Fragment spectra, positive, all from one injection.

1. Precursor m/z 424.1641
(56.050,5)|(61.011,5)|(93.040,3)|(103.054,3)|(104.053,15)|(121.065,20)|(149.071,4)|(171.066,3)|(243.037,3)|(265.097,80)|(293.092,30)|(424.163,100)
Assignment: No annotation. tR 369 s.

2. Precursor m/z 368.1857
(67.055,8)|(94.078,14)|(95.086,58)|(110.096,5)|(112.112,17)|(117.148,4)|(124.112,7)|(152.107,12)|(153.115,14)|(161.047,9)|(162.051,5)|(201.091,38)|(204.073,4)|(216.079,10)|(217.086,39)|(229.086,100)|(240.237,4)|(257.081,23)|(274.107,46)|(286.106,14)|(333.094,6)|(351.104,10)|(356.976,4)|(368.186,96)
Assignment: Composition C22H26NO4+; not identified further. Likely class: Coumarins and derivatives. Estimated probability 0.99. tR 370 s.
Peak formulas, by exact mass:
- 368.186 C22H26NO4+ precursor
- 286.106 C16H16NO4+
- 274.107 C15H16NO4+
- 257.081 C15H13O4+
- 229.086 C14H13O3+
- 217.086 C13H13O3+
- 216.079 C13H12O3+•
- 201.091 C13H13O2+
- 152.107 C9H14NO+
- 124.112 C8H14N+
- 112.112 C7H14N+
- 110.096 C7H12N+
- 95.086 C7H11+
- 67.055 C5H7+

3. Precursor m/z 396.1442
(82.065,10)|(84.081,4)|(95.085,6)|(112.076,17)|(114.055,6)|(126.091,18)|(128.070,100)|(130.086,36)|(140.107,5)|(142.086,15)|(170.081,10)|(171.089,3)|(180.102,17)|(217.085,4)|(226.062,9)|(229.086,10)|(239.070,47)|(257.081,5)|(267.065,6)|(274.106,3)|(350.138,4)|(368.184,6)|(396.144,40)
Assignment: Best structure, with high confidence: Cc1c(OCC(=O)N2CCC(C(=O)O)CC2)ccc2c1oc(=O)c1ccccc12 (C22H21NO6, [M+H]+). Likely class: Coumarins and derivatives. Estimated probability 0.94. tR 372 s.
Candidates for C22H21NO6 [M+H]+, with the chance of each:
- Cc1c(OCC(=O)N2CCC(C(=O)O)CC2)ccc2c1oc(=O)c1ccccc12 0.94
- something else 0.06
Peak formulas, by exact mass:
- 396.144 C22H22NO6+ precursor
- 350.138 C21H20NO4+
- 267.065 C16H11O4+ (piece *C(=O)COc1ccc2c(oc(=O)c3ccccc32)c1C)
- 257.081 C15H13O4+
- 239.070 C15H11O3+ (piece *COc1ccc2c(oc(=O)c3ccccc32)c1C)
- 229.086 C14H13O3+
- 180.102 C10H14NO2+
- 170.081 C8H12NO3+ (piece *CC(=O)N1CCC(C(=O)O)CC1)
- 142.086 C7H12NO2+
- 140.107 C8H14NO+
- 130.086 C6H12NO2+ (piece *N1CCC(C(=O)O)CC1)
- 128.070 C6H10NO2+ (piece *N1CCC(C(=O)O)CC1)
- 126.091 C7H12NO+
- 114.055 C5H8NO2+
- 112.076 C6H10NO+
- 95.085 C7H11+
- 84.081 C5H10N+ tetrahydropyridinium (piperidine type)
- 82.065 C5H8N+

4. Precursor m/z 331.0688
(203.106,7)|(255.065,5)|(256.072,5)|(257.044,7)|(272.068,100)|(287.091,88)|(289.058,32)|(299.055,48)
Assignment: No confident match or formula. tR 373 s.

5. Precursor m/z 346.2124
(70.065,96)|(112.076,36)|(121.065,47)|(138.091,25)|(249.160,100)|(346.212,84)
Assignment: C19H28N3O3+; most likely C19H27N3O3 as [M+H]+. No structure assigned. Likely class: Carboxylic acids and derivatives. Estimated probability 1.00. tR 374 s.
Candidates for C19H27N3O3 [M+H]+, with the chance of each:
- COc1ccccc1CNC(=O)C1CCN(C(=O)C2CCCN2)CC1 (in silico) 0.15
- something else 0.85
Peak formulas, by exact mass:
- 346.212 C19H28N3O3+ precursor
- 249.160 C14H21N2O2+
- 138.091 C8H12NO+
- 121.065 C8H9O+
- 112.076 C6H10NO+
- 70.065 C4H8N+

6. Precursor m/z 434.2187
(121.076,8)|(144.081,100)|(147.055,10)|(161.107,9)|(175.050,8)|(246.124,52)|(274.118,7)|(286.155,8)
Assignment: Level 3: C24H27N5O3 | [M+H]+ | N1C(=O)CN(C(=O)NC(C(=O)NCCc2c[nH]c3ccccc23)C(C)C)c2ccccc21 or isomer. Class: Organic acids and derivatives / Carboxylic acids and derivatives. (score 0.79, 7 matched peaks). tR 374 s.
Peak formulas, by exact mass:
- 246.124 C13H16N3O2+
- 175.050 C9H7N2O2+
- 161.107 C10H13N2+
- 147.055 C8H7N2O+
- 144.081 C10H10N+
- 121.076 C7H9N2+

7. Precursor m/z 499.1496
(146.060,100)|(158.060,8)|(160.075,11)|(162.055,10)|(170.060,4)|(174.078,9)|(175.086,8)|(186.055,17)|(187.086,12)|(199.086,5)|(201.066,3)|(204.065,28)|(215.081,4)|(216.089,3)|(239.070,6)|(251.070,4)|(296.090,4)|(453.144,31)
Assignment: Neutral formula C28H22N2O7 ([M+H]+); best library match EiM07-29406, SMILES c1ccccc1-c1cc(=O)oc2cc(OCC(=O)NC(Cc3c[nH]c4ccc(O)cc34)C(=O)O)ccc12. Class: Neoflavonoids. tR 375 s.
Peak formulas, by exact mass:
- 453.144 C27H21N2O5+
- 251.070 C16H11O3+ (piece *COc1ccc2c(-c3ccccc3)cc(=O)oc2c1)
- 239.070 C15H11O3+ (piece *Oc1ccc2c(-c3ccccc3)cc(=O)oc2c1)
- 215.081 C12H11N2O2+
- 204.065 C11H10NO3+ (piece *C(Cc1c[nH]c2ccc(O)cc12)C(=O)O)
- 201.066 C11H9N2O2+
- 199.086 C12H11N2O+
- 187.086 C11H11N2O+
- 186.055 C11H8NO2+
- 175.086 C10H11N2O+
- 170.060 C11H8NO+
- 162.055 C9H8NO2+
- 160.075 C10H10NO+
- 158.060 C10H8NO+
- 146.060 C9H8NO+ (piece *Cc1c[nH]c2ccc(O)cc12)

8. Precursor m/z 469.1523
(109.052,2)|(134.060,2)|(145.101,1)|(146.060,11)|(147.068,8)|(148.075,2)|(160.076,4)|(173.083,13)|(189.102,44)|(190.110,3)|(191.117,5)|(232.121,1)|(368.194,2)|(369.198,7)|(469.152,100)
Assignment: C25H25ClN2O5, [M+H]+: CCCc1cc(=O)oc2cc(OCC(=O)N3CC4CC(C3)c3cccc(=O)n3C4)c(Cl)cc12 or an isomer (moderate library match). Belongs to Lupin alkaloids. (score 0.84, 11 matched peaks). tR 376 s.
Peak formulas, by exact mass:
- 469.152 C25H26ClN2O5+ precursor
- 191.117 C11H15N2O+
- 189.102 C11H13N2O+
- 173.083 C8H14ClN2+
- 160.076 C10H10NO+
- 148.075 C9H10NO+
- 147.068 C6H12ClN2+
- 146.060 C9H8NO+
- 134.060 C8H8NO+
- 109.052 C3H10ClN2+

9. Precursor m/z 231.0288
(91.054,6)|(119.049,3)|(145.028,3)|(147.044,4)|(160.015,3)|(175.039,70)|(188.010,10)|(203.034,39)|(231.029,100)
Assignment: Composition C12H7O5+; not identified further. Estimated probability 1.00. tR 377 s.
Peak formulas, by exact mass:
- 231.029 C12H7O5+ precursor
- 203.034 C11H7O4+
- 175.039 C10H7O3+
- 147.044 C9H7O2+

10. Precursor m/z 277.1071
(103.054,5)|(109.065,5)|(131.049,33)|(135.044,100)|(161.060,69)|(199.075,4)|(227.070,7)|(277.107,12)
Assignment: [M+H]+ of 7,8-dihydromethysticin (C15H16O5); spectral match. COC1=CC(=O)OC(CCc2ccc3c(c2)OCO3)C1. Belongs to Kavalactones. tR 377 s.
Peak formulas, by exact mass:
- 277.107 C15H17O5+ precursor
- 227.070 C14H11O3+
- 199.075 C13H11O2+
- 161.060 C10H9O2+
- 135.044 C8H7O2+ methylenedioxybenzyl or methoxybenzoyl
- 131.049 C9H7O+
- 109.065 C7H9O+
- 103.054 C8H7+

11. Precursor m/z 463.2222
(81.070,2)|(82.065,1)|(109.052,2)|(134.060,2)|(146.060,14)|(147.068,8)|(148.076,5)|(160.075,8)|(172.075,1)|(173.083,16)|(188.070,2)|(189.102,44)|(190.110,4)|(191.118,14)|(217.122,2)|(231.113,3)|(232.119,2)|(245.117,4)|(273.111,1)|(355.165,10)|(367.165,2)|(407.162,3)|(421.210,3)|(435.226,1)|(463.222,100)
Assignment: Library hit: CCCCc1cc(=O)oc2cc(C)cc(OCC(=O)N3CC4CC(C3)c3cccc(=O)n3C4)c12; C27H30N2O5; [M+H]+. The isomer CCCCc1cc(=O)oc2c(C)c(OCC(=O)N3CC4CC(C3)c3cccc(=O)n3C4)ccc12 fits about as well. Class: Lupin alkaloids. tR 380 s.
Peak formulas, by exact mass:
- 463.222 C27H31N2O5+ precursor
- 367.165 C21H23N2O4+
- 355.165 C20H23N2O4+
- 245.117 C15H17O3+
- 231.113 C13H15N2O2+
- 217.122 C14H17O2+
- 191.118 C11H15N2O+
- 189.102 C11H13N2O+
- 188.070 C11H10NO2+
- 173.083 C11H11NO+•
- 172.075 C11H10NO+
- 160.075 C10H10NO+
- 148.076 C9H10NO+
- 147.068 C9H9NO+•
- 146.060 C9H8NO+
- 134.060 C8H8NO+

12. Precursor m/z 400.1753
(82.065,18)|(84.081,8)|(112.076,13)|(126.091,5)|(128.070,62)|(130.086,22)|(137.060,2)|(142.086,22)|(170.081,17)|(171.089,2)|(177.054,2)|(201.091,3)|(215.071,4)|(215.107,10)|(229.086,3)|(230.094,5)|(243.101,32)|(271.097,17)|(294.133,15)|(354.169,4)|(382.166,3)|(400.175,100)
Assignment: [M+H]+ of C22H25NO6; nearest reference C(=O)(COc1ccc2c3c(c(=O)oc2c1C)CCCC3)N1CCC(C(=O)O)CC1, or a close isomer. Class: Phenylpropanoids and polyketides > Coumarins and derivatives. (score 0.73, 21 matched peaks). tR 380 s.
Peak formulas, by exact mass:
- 400.175 C22H26NO6+ precursor
- 354.169 C21H24NO4+
- 271.097 C16H15O4+
- 243.101 C15H15O3+
- 229.086 C14H13O3+
- 215.107 C14H15O2+
- 215.071 C13H11O3+
- 201.091 C13H13O2+
- 170.081 C8H12NO3+
- 142.086 C7H12NO2+
- 130.086 C6H12NO2+
- 128.070 C6H10NO2+
- 126.091 C7H12NO+
- 112.076 C6H10NO+

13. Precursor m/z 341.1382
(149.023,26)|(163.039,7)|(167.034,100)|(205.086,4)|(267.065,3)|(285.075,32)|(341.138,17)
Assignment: Composition C20H21O5+; not identified further. Estimated probability 1.00. tR 380 s.
Peak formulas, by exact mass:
- 341.138 C20H21O5+ precursor
- 285.075 C16H13O5+
- 167.034 C8H7O4+
- 163.039 C9H7O3+
- 149.023 C8H5O3+

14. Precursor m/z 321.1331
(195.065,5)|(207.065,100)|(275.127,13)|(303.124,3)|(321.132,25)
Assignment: C17H21O6+; most likely C17H20O6 as [M+H]+. No structure assigned. Estimated probability 0.87. tR 381 s.
Candidates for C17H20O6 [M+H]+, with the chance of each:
- mycophenolic acid, COc1c(C)c2c(c(O)c1CC=C(C)CCC(=O)O)C(=O)OC2 0.19
- COc1c(C)c2c(c(O)c1CCC1(C)CCC(=O)O1)C(=O)OC2 0.04
- COc1c(C)c2c(c(O)c1CC=C(C)CCC(=O)O)CC(=O)O2 0.04
- something else 0.73
Peak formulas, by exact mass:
- 321.132 C17H21O6+ precursor
- 275.127 C16H19O4+
- 207.065 C11H11O4+
- 195.065 C10H11O4+

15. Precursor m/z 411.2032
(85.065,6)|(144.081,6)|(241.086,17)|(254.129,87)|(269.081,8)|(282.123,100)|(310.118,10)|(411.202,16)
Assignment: C22H26N4O4, [M+H]+: CC(C(=O)NCC1CCCO1)N1C(=O)N2CCc3c([nH]c4ccccc34)C2(C)C1=O or an isomer (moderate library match). Class: Organic acids and derivatives > Carboxylic acids and derivatives. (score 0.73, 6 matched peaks). tR 382 s.
Peak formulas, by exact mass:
- 411.202 C22H27N4O4+ precursor
- 310.118 C17H16N3O3+
- 282.123 C16H16N3O2+
- 254.129 C15H16N3O+
- 144.081 C10H10N+

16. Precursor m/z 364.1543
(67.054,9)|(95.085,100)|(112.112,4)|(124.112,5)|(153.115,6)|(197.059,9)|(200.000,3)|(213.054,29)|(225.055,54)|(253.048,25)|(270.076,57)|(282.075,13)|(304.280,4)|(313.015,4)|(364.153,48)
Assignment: Level 4: C22H22NO4+. tR 383 s.
Peak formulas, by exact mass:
- 364.153 C22H22NO4+ precursor
- 282.075 C16H12NO4+
- 270.076 C15H12NO4+
- 225.055 C14H9O3+
- 213.054 C13H9O3+
- 197.059 C13H9O2+
- 124.112 C8H14N+
- 112.112 C7H14N+
- 95.085 C7H11+
- 67.054 C5H7+

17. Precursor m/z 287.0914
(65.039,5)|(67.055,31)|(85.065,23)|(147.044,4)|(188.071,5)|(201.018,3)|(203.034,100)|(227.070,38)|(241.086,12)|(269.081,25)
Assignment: C16H15O5+; most likely C16H14O5 as [M+H]+. No structure assigned. Likely class: Coumarins and derivatives. Estimated probability 0.93. tR 384 s.
Candidates, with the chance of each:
- Heraclenin, CC1(C)OC1COc1c2occc2cc2ccc(=O)oc12 as [M+H]+ 0.27
- HY-N3480, C=C(C)C(O)COc1c2occc2cc2ccc(=O)oc12 as [M+H]+ 0.07
- Heraclenol, CC(C)(O)C(O)COc1c2occc2cc2ccc(=O)oc12 as [M+H-H2O]+ 0.05
- something else 0.61
Peak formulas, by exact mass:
- 269.081 C16H13O4+
- 241.086 C15H13O3+
- 227.070 C14H11O3+
- 203.034 C11H7O4+
- 147.044 C9H7O2+
- 85.065 C5H9O+
- 67.055 C5H7+
- 65.039 C5H5+

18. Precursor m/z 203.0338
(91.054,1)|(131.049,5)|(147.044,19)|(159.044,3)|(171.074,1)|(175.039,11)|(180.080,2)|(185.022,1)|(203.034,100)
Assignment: Composition C11H7O4+; not identified further. Likely class: Coumarins and derivatives. Estimated probability 0.99. tR 385 s.
Peak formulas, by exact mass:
- 203.034 C11H7O4+ precursor
- 175.039 C10H7O3+
- 159.044 C10H7O2+
- 147.044 C9H7O2+
- 131.049 C9H7O+

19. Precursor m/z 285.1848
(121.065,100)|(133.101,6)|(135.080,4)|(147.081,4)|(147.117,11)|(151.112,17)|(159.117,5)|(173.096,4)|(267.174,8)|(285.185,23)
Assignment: Level 2: Androsta-1,4-Dien-3,17-Dione | C19H24O2 | [M+H]+ | CC12C=CC(=O)C=C1CCC1C2CCC2(C)C(=O)CCC12. Compound class: Lipids and lipid-like molecules > Steroids and steroid derivatives. tR 388 s.
Peak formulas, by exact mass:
- 285.185 C19H25O2+ precursor
- 267.174 C19H23O+
- 173.096 C12H13O+
- 159.117 C12H15+
- 151.112 C10H15O+
- 147.117 C11H15+
- 147.081 C10H11O+
- 135.080 C9H11O+
- 133.101 C10H13+
- 121.065 C8H9O+

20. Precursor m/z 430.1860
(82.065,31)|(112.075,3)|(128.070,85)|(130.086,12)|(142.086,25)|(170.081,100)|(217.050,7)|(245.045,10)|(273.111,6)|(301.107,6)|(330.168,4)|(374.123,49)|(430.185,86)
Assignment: C23H27NO7, [M+H]+: Cc1cc(=O)oc2c3c(cc(OCC(=O)N4CCC(C(=O)O)CC4)c12)OC(C)(C)CC3 or an isomer (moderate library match). Compound class: Phenylpropanoids and polyketides / Coumarins and derivatives. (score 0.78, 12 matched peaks). tR 390 s.
Peak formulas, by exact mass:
- 430.185 C23H28NO7+ precursor
- 374.123 C19H20NO7+
- 301.107 C17H17O5+
- 273.111 C16H17O4+
- 245.045 C13H9O5+
- 217.050 C12H9O4+
- 170.081 C8H12NO3+
- 142.086 C7H12NO2+
- 130.086 C6H12NO2+
- 128.070 C6H10NO2+
- 112.075 C6H10NO+

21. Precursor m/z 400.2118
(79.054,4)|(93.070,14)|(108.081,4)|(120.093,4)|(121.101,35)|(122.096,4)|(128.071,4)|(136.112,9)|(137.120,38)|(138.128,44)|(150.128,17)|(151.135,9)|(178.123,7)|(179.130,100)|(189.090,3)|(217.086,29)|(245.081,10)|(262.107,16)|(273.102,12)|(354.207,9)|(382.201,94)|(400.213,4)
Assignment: C23H29NO5, [M+H]+: CCc1cc(=O)oc2c(C)c(OCC(=O)N3CCC4(O)CCCCC4C3)ccc12 or an isomer (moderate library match). The isomer Cc1c(C)c2ccc(OCC(=O)N3CCC4(O)CCCCC4C3)c(C)c2oc1=O fits about as well. Belongs to Phenylpropanoids and polyketides / Coumarins and derivatives. tR 391 s.
Peak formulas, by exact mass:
- 400.213 C23H30NO5+ precursor
- 382.201 C23H28NO4+
- 354.207 C22H28NO3+
- 262.107 C14H16NO4+
- 245.081 C14H13O4+
- 217.086 C13H13O3+
- 189.090 C12H13O2+
- 179.130 C11H17NO+•
- 178.123 C11H16NO+
- 150.128 C10H16N+
- 138.128 C9H16N+
- 136.112 C9H14N+
- 122.096 C8H12N+
- 121.101 C9H13+
- 108.081 C7H10N+

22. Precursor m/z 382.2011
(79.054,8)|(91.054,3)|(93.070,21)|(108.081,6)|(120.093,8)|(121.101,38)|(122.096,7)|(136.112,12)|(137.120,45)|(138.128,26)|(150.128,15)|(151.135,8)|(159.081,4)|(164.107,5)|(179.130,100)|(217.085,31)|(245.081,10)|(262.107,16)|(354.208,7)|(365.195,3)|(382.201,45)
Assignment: Composition C23H28NO4+; not identified further. Likely class: Coumarins and derivatives. Estimated probability 0.97. Co-elutes with scan 21, which gives this ion as a fragment: possibly formed in the source. tR 392 s.
Peak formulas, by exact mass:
- 382.201 C23H28NO4+ precursor
- 262.107 C14H16NO4+
- 245.081 C14H13O4+
- 217.085 C13H13O3+
- 179.130 C11H17NO+•
- 164.107 C10H14NO+
- 150.128 C10H16N+
- 138.128 C9H16N+
- 136.112 C9H14N+
- 122.096 C8H12N+
- 121.101 C9H13+
- 108.081 C7H10N+
- 93.070 C7H9+
- 79.054 C6H7+

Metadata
Acquired on: Q Exactive
Preparation in this study: Natural product library mixture, with and without UV exposure, analysed by LC-MS on a Q Exactive.
Material: natural products mixture
Treatment: no UV (control)
Title: NIH Natural products mixture exposed to UV light
